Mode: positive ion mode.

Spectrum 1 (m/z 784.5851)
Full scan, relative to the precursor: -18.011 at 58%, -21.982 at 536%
top [70-100%]:
184.0737
high [30-70%]:
146.9820 [C2H5NaO4P+]
mid [10-30%]:
86.0971 [C5H12N+], 601.5177 [C37H70NaO4+]
low [0-10%]:
57.0708, 579.5359
Identity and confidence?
Composition C42H84NNaO8P+; not identified further. Retention time: 772 s. CE 27.5.

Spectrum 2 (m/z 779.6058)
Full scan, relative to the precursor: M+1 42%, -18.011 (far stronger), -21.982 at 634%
top [70-100%]:
596.5389 [C38H71NNaO2+]
high [30-70%]:
146.9820 [C2H5NaO4P+]
mid [10-30%]:
86.0971 [C5H12N+], 720.5329 [C40H76NNaO6P+ (loss of C3H9N)]
low [0-10%]:
71.0737, 81.0706, 96.9634, 207.0396, 556.5458
Annotation?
C43H85N2NaO6P+; most likely C43H85N2O6P as [M+Na]+. No structure assigned. Likely class: Sphingolipids. Retention time: 691 s. CE 27.5.

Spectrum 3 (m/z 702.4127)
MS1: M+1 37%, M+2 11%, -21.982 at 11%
top [70-100%]:
702.4140 [C39H61NO8P+ precursor]
high [30-70%]:
184.0737 [C5H15NO4P+]
mid [10-30%]:
89.0603, 96.9629, 133.0863, 311.2576, 312.2617, 313.2643
low [0-10%]:
57.0707 [C4H9+], 67.0550 [C5H7+], 69.0706 [C5H9+], 71.0863 [C5H11+], 78.0440, 78.0460, 81.0706 [C6H9+], 83.0862 [C6H11+], 85.1017 [C6H13+], 95.0862 [C7H11+], 97.1019 [C7H13+], 107.0860 [C8H11+], 109.1019 [C8H13+], 111.1173 [C8H15+], 121.1017 [C9H13+], 135.1171 [C10H15+], 185.0773, 284.2957, 338.2786, 522.5256
What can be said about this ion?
Formula only (level 4): ion C39H61NO8P+; adduct uncertain. Retention time: 645 s. CE 27.5.

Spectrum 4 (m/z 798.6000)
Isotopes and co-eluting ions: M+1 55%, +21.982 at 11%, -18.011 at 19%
top [70-100%]:
184.0737 [C5H15NO4P+]
low [0-10%]:
86.0971 [C5H12N+], 185.0771
Annotation?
Composition C45H85NO8P+; not identified further. Retention time: 640 s. CE 27.5.

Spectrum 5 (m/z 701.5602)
top [70-100%]:
184.0737 [C5H15NO4P+]
low [0-10%]:
73.0475, 86.0971 [C5H12N+], 91.0580, 133.1045, 223.0639, 285.0101, 286.0096, 299.0621, 300.0621, 355.0702, 356.0709, 359.0285, 360.0295, 415.1281, 416.1293
Best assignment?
C39H78N2O6P+; most likely C39H77N2O6P as [M+H]+. No structure assigned. Retention time: 573 s. CE 27.5.

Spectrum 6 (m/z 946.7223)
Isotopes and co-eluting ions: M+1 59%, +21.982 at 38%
top [70-100%]:
264.2690 [C18H34N+]
mid [10-30%]:
282.2795 [C18H36NO+], 339.2898 [C21H39O3+]
low [0-10%]:
95.0861, 219.1746 [C15H23O+], 252.2690 [C17H34N+], 390.2767, 586.5939, 604.6036 [C40H78NO2+]
Which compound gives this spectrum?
C52H100NO13+; most likely C52H99NO13 as [M+H]+. No structure assigned. Retention time: 841 s. CE 27.5.

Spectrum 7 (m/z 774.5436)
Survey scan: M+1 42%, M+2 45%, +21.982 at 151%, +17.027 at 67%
top [70-100%]:
385.2744 [C25H37O3+]
high [30-70%]:
67.0550 [C5H7+], 81.0706 [C6H9+], 184.0737 [C5H15NO4P+], 390.2775 [C20H41NO4P+]
mid [10-30%]:
69.0707 [C5H9+], 79.0549 [C6H7+], 91.0549 [C7H7+], 93.0705 [C7H9+], 95.0861 [C7H11+], 105.0704 [C8H9+], 107.0861 [C8H11+], 109.1017 [C8H13+], 117.0703 [C9H9+], 119.0860 [C9H11+], 121.1016 [C9H13+], 131.0859 [C10H11+], 133.1015 [C10H13+], 135.1172 [C10H15+], 145.1015 [C11H13+], 146.9820, 147.1171 [C11H15+], 292.3004 [C20H38N+]
low [0-10%]:
83.0862 [C6H11+], 86.0971 [C5H12N+], 143.0858 [C11H11+], 159.1173 [C12H15+], 185.0771
Which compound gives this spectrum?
Composition C45H77NO7P+; not identified further. Retention time: 616 s. CE 27.5.

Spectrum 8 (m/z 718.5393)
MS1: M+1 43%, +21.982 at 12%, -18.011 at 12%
top [70-100%]:
577.5201 [C37H69O4+]
high [30-70%]:
184.0737 [C5H15NO4P+]
mid [10-30%]:
57.0708 [C4H9+], 69.0707 [C5H9+], 71.0863 [C5H11+], 81.0706 [C6H9+], 83.0862 [C6H11+], 85.1018 [C6H13+], 95.0861 [C7H11+], 97.1018 [C7H13+], 109.1017 [C8H13+]
low [0-10%]:
55.0551, 67.0550 [C5H7+], 86.0971, 111.1173 [C8H15+], 121.1016 [C9H13+], 123.1172 [C9H15+], 135.1171 [C10H15+], 137.1327 [C10H17+], 149.1327 [C11H17+], 151.1483, 237.2217, 239.2373 [C16H31O+], 247.2423, 265.2530 [C18H33O+], 308.2951 [C20H38NO+], 313.2739, 339.2902
Best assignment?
Composition C39H77NO8P+; not identified further. Likely class: Glycerophospholipids. Retention time: 694 s. CE 27.5.

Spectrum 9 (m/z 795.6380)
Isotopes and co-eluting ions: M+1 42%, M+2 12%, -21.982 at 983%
top [70-100%]:
612.5700 [C39H75NNaO2+]
high [30-70%]:
146.9819 [C2H5NaO4P+]
mid [10-30%]:
86.0971 [C5H12N+], 184.0736, 736.5630 [C41H80NNaO6P+ (loss of C3H9N)]
low [0-10%]:
68.0634, 71.0737, 95.0862, 185.0771, 572.5762, 795.6304 [C44H89N2NaO6P+ precursor]
Best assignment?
C44H89N2NaO6P+; most likely C44H89N2O6P as [M+Na]+. No structure assigned. Retention time: 822 s. CE 27.5.

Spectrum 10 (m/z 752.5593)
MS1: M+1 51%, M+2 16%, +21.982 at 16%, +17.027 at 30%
top [70-100%]:
184.0737 [C5H15NO4P+]
low [0-10%]:
86.0971 [C5H12N+], 146.9820, 542.4913
Which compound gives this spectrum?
C43H79NO7P+; most likely C43H78NO7P as [M+H]+. No structure assigned. Likely class: Glycerophospholipids. Retention time: 584 s. CE 27.5.

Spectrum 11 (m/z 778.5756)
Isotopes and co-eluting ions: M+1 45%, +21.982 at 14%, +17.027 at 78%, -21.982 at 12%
top [70-100%]:
387.2901 [C25H39O3+]
high [30-70%]:
81.0706 [C6H9+]
mid [10-30%]:
67.0551 [C5H7+], 79.0550 [C6H7+], 83.0862 [C6H11+], 91.0549 [C7H7+], 93.0705 [C7H9+], 95.0862 [C7H11+], 105.0704 [C8H9+], 107.0861 [C8H11+], 109.1017 [C8H13+], 119.0860 [C9H11+], 121.1017 [C9H13+], 131.0859 [C10H11+], 133.1015 [C10H13+], 184.0738 [C5H15NO4P+], 294.3161 [C20H40N+], 307.3000 [C21H39O+], 392.2932 [C20H43NO4P+]
low [0-10%]:
69.0343 [C4H5O+], 69.0707 [C5H9+], 96.9631, 97.0654 [C6H9O+], 117.0704 [C9H9+], 135.1172 [C10H15+], 145.1015 [C11H13+], 146.9821, 149.1328 [C11H17+]
What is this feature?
Composition C45H81NO7P+; not identified further. Retention time: 734 s. CE 27.5.

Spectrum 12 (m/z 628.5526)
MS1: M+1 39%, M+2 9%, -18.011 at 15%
top [70-100%]:
262.2534 [C18H32N+]
high [30-70%]:
57.0707 [C4H9+], 95.0861 [C7H11+], 313.2743 [C19H37O3+], 355.2845
mid [10-30%]:
65.9305, 67.0550 [C5H7+], 69.0707 [C5H9+], 71.0864 [C5H11+], 81.0706 [C6H9+], 83.0862 [C6H11+], 85.1018 [C6H13+], 89.0604, 96.9632, 97.1018 [C7H13+], 109.1017 [C8H13+], 123.1172 [C9H15+], 127.1120 [C8H15O+], 133.0862, 155.1434 [C10H19O+], 250.2534 [C17H32N+], 280.2641 [C18H34NO+], 327.2537 [C19H35O4+], 357.1479, 383.3157, 439.3775, 467.4102 [C29H55O4+]
low [0-10%]:
111.1173 [C8H15+]
Which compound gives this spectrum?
Composition C37H74NO6+; not identified further. Retention time: 838 s. CE 27.5.

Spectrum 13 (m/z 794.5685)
top [70-100%]:
184.0736
low [0-10%]:
86.0971 [C5H12N+]
Which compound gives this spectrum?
Composition C43H82NNaO8P+; not identified further. This ion alone may not settle the call. Retention time: 635 s. CE 27.5.

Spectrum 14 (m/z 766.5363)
top [70-100%]:
146.9820 [C2H5NaO4P+]
high [30-70%]:
86.0971 [C5H12N+], 184.0737, 707.4998 [C39H73NaO7P+ (loss of C2H5NO)]
mid [10-30%]:
95.0861 [C7H11+], 279.2687 [C19H35O+]
low [0-10%]:
57.0708, 67.0550 [C5H7+], 69.0343 [C4H5O+], 69.0707 [C5H9+], 71.0737, 71.0863, 81.0706 [C6H9+], 83.0862 [C6H11+], 93.0705, 97.0654 [C6H9O+], 97.1018 [C7H13+], 107.0860, 109.1017 [C8H13+], 120.9665, 121.1016 [C9H13+], 135.1171 [C10H15+], 164.0085 [C2H8NNaO4P+], 207.0397 [C5H13NaO5P+], 561.5253, 583.5070 [C37H68NaO3+], 603.5356, 625.5175 [C39H70NaO4+]
What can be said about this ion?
Best ion formula, uncertain: C41H78NNaO8P+. Retention time: 718 s. CE 27.5.

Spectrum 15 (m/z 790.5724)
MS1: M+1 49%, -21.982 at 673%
top [70-100%]:
146.9820 [C2H5NaO4P+]
high [30-70%]:
86.0971 [C5H12N+]
mid [10-30%]:
81.0706 [C6H9+], 95.0861 [C7H11+], 184.0737, 607.5069, 731.4995 [C41H73NaO7P+ (loss of C3H9N)]
low [0-10%]:
57.0708 [C4H9+], 67.0551 [C5H7+], 69.0343 [C4H5O+], 69.0707 [C5H9+], 71.0738, 71.0863 [C5H11+], 81.0342 [C5H5O+], 83.0862 [C6H11+], 85.1019 [C6H13+], 93.0705, 97.0654, 97.1018 [C7H13+], 107.0860, 109.1016 [C8H13+], 121.1016 [C9H13+], 123.1172, 135.1171 [C10H15+], 207.0396 [C5H13NaO5P+], 305.2842 [C21H37O+], 585.5251, 605.5513
Which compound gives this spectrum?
Composition C44H82NNaO7P+; not identified further. This ion alone may not settle the call. Retention time: 638 s. CE 27.5.

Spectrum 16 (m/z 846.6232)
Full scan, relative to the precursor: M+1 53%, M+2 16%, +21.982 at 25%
top [70-100%]:
661.6140 [C43H81O4+]
mid [10-30%]:
67.0551 [C5H7+], 69.0707 [C5H9+], 71.0863 [C5H11+], 81.0706 [C6H9+], 83.0862 [C6H11+], 85.1018 [C6H13+], 95.0861 [C7H11+], 96.9639, 97.1018 [C7H13+], 109.1017 [C8H13+], 111.1173 [C8H15+], 121.1016 [C9H13+], 123.1173 [C9H15+], 265.2529 [C18H33O+]
low [0-10%]:
88.0399 [C3H6NO2+], 93.0704, 107.0860, 135.1171 [C10H15+], 137.1329 [C10H17+], 149.1328 [C11H17+], 155.0105, 165.1643, 247.2422 [C18H31+], 339.2893, 352.2855 [C21H38NO3+], 371.1631, 397.3692 [C25H49O3+]
What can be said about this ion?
Composition C46H89NO10P+; not identified further. Retention time: 804 s. CE 27.5.

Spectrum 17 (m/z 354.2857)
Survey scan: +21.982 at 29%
top [70-100%]:
103.0759 [C5H11O2+]
mid [10-30%]:
59.0501 [C3H7O+], 87.0448 [C4H7O2+]
low [0-10%]:
57.0707 [C4H9+], 68.9220, 80.9487, 83.0863, 87.0187, 95.0861, 96.9622, 96.9653, 101.0966 [C6H13O+], 119.0708 [C5H11O3+], 131.9462, 164.9209, 201.8436
What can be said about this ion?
C17H40NO6+; most likely C17H36O6 as [M+NH4]+. No structure assigned. Retention time: 2066 s. CE 27.5.
Structure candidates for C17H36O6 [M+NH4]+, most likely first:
  CCCCOCCOCCOCOCCOCCOCCCC (42%)
  none of these (58%)

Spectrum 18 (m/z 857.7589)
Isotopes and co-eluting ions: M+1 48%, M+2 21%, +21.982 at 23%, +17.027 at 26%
top [70-100%]:
857.7573 [C53H102NaO6+ precursor]
mid [10-30%]:
71.0864 [C5H11+], 90.9772, 551.5045, 573.4857, 579.5360, 601.5181 [C37H70NaO4+]
low [0-10%]:
67.0551 [C5H7+], 69.0707 [C5H9+], 81.0706 [C6H9+], 83.0863 [C6H11+], 85.1019 [C6H13+], 95.0862 [C7H11+], 96.9641, 97.1017 [C7H13+], 104.1132, 109.1017 [C8H13+], 111.1172 [C8H15+], 123.1172 [C9H15+], 153.8310, 158.9644, 226.9523, 239.2375 [C16H31O+], 253.7175, 370.2920, 544.6744
Annotation?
Best ion formula, uncertain: C53H102NaO6+. Retention time: 1401 s. CE 27.5.

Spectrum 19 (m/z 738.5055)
top [70-100%]:
146.9821 [C2H5NaO4P+], 184.0737
high [30-70%]:
86.0971 [C5H12N+]
mid [10-30%]:
69.0343 [C4H5O+], 81.0706 [C6H9+], 95.0861 [C7H11+], 120.9665, 164.0086 [C2H8NNaO4P+], 279.2687 [C19H35O+], 575.5044, 597.4865 [C37H66NaO4+], 679.4686 [C37H69NaO7P+ (loss of C2H5NO)]
low [0-10%]:
57.0708 [C4H9+], 67.0551 [C5H7+], 69.0707 [C5H9+], 71.0863 [C5H11+], 83.0863 [C6H11+], 93.0705, 97.0654 [C6H9O+], 97.1017 [C7H13+], 107.0861, 109.1016 [C8H13+], 121.1016 [C9H13+], 123.1172 [C9H15+], 135.1171 [C10H15+], 207.0396 [C5H13NaO5P+], 533.4940, 555.4755 [C35H64NaO3+]
Which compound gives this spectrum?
Composition C39H74NNaO8P+; not identified further. Likely class: Glycerophospholipids. This ion alone may not settle the call. Retention time: 624 s. CE 27.5.

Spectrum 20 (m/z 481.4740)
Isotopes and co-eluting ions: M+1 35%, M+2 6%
top [70-100%]:
240.2326 [C15H30NO+]
high [30-70%]:
242.2482 [C15H32NO+]
low [0-10%]:
88.0763 [C4H10NO+], 212.2009, 212.2376 [C14H30N+], 268.2643, 451.4634, 481.4745 [C30H61N2O2+ precursor]
Identity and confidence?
Ion C30H61N2O2+; neutral C30H60N2O2, RDBE 2; structure open. Retention time: 838 s. CE 27.5.

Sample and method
Organism: Homo sapiens
MS platform: Thermo Q Exactive Orbitrap
Study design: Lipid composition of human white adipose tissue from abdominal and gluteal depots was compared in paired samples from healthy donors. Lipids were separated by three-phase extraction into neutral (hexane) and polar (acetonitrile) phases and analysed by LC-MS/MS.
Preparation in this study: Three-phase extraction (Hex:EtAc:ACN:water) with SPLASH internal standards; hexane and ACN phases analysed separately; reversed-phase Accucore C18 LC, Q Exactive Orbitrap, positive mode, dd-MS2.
Extract: acetonitrile phase (polar lipids)
Material: adipose tissue
Clinical group: healthy
Run details: sample source: Gluteal WAT
Project: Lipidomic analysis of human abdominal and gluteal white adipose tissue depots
